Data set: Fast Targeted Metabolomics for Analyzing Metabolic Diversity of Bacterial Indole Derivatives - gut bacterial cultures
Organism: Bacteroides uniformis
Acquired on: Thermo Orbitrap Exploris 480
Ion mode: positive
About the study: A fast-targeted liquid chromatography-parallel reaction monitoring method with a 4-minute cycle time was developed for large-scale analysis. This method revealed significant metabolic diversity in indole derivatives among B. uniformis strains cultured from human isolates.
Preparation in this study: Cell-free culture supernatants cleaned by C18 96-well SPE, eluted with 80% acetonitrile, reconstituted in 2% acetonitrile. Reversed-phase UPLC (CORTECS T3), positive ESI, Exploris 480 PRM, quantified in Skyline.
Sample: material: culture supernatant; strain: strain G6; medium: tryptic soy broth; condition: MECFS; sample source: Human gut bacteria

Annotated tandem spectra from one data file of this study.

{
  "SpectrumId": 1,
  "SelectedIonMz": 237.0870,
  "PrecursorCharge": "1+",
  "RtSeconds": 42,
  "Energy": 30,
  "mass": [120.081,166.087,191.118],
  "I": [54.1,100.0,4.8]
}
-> Likely formula C11H12N2O4 ([M+H]+, ion C11H13N2O4+). Likely class: Carboxylic acids and derivatives.
Assigned peaks: 120.081 = C8H10N+ | 166.087 = C9H12NO2+
Ranked candidates for C11H12N2O4 [M+H]+: 0.08 O=CNC(=O)NC(Cc1ccccc1)C(=O)O (in silico) | 0.06 NC(=O)C(=O)NC(Cc1ccccc1)C(=O)O (in silico) | 0.86 something else

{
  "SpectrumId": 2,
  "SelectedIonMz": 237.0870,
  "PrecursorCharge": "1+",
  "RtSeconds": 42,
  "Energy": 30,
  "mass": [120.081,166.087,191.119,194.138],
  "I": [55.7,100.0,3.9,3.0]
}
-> Likely formula C11H12N2O4 ([M+H]+, ion C11H13N2O4+). Likely class: Carboxylic acids and derivatives.
Assigned peaks: 120.081 = C8H10N+ | 166.087 = C9H12NO2+
Ranked candidates for C11H12N2O4 [M+H]+: 0.08 O=CNC(=O)NC(Cc1ccccc1)C(=O)O (in silico) | 0.06 NC(=O)C(=O)NC(Cc1ccccc1)C(=O)O (in silico) | 0.86 something else

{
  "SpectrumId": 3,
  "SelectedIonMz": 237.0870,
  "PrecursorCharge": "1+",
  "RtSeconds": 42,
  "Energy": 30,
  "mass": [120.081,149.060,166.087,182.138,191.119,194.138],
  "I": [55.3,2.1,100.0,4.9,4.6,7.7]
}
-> Likely formula C11H12N2O4 ([M+H]+, ion C11H13N2O4+).
Assigned peaks: 120.081 = C8H10N+ | 166.087 = C9H12NO2+
Ranked candidates for C11H12N2O4 [M+H]+: 0.18 NC(=O)C(=O)NC(Cc1ccccc1)C(=O)O (in silico) | 0.82 something else

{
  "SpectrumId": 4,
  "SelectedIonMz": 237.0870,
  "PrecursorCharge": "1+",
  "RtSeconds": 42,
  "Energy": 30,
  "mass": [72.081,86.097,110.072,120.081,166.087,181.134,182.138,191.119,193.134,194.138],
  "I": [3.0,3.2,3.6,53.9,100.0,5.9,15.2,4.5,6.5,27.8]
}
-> Likely formula C11H12N2O4 ([M+H]+, ion C11H13N2O4+).
Assigned peaks: 120.081 = C8H10N+ | 166.087 = C9H12NO2+
Ranked candidates for C11H12N2O4 [M+H]+: 0.18 NC(=O)C(=O)NC(Cc1ccccc1)C(=O)O (in silico) | 0.82 something else

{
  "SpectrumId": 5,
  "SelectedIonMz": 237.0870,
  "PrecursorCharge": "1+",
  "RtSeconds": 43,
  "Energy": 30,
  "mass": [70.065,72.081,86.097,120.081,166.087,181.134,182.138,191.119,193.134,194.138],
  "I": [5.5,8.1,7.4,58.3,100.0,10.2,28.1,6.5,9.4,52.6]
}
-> Likely formula C11H12N2O4 ([M+H]+, ion C11H13N2O4+).
Assigned peaks: 70.065 = C4H8N+ | 120.081 = C8H10N+ | 166.087 = C9H12NO2+
Ranked candidates for C11H12N2O4 [M+H]+: 0.18 NC(=O)C(=O)NC(Cc1ccccc1)C(=O)O (in silico) | 0.82 something else

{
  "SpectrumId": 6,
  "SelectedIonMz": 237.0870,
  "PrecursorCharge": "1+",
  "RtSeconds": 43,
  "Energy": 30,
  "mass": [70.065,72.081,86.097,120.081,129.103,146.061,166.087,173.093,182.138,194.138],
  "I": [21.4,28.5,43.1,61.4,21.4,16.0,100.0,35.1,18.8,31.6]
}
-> Tentative composition C11H13N2O4+.
Assigned peaks: 70.065 = C4H8N+ | 120.081 = C8H10N+ | 146.061 = C9H8NO+ | 166.087 = C9H12NO2+

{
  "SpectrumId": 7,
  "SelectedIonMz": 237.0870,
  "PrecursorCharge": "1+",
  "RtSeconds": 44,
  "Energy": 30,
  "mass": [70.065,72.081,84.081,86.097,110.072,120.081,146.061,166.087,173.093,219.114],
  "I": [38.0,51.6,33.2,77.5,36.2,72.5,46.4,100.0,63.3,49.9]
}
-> Tentative composition C11H13N2O4+.
Assigned peaks: 70.065 = C4H8N+ | 84.081 = C5H10N+ | 120.081 = C8H10N+ | 146.061 = C9H8NO+ | 166.087 = C9H12NO2+
Ranked candidates for C11H12N2O4 [M+H]+: 0.16 Formylkynurenine, NC(CC(=O)c1ccccc1NC=O)C(=O)O | 0.05 NC(=O)C(=O)NC(Cc1ccccc1)C(=O)O (in silico) | 0.79 something else

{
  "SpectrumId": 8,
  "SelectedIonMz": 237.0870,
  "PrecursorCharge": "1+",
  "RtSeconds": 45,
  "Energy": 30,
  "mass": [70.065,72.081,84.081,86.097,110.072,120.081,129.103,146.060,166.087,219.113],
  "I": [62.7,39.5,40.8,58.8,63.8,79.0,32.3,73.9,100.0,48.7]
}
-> Likely formula C11H12N2O4 ([M+H]+, ion C11H13N2O4+).
Assigned peaks: 70.065 = C4H8N+ | 84.081 = C5H10N+ | 120.081 = C8H10N+ | 146.060 = C9H8NO+ | 166.087 = C9H12NO2+
Ranked candidates for C11H12N2O4 [M+H]+: 0.30 Formylkynurenine, NC(CC(=O)c1ccccc1NC=O)C(=O)O | 0.07 NC(=O)C(=O)NC(Cc1ccccc1)C(=O)O (in silico) | 0.05 4-(2-aminophenyl)-2-formamido-4-oxobutanoic acid, Nc1ccccc1C(=O)CC(NC=O)C(=O)O | 0.58 something else
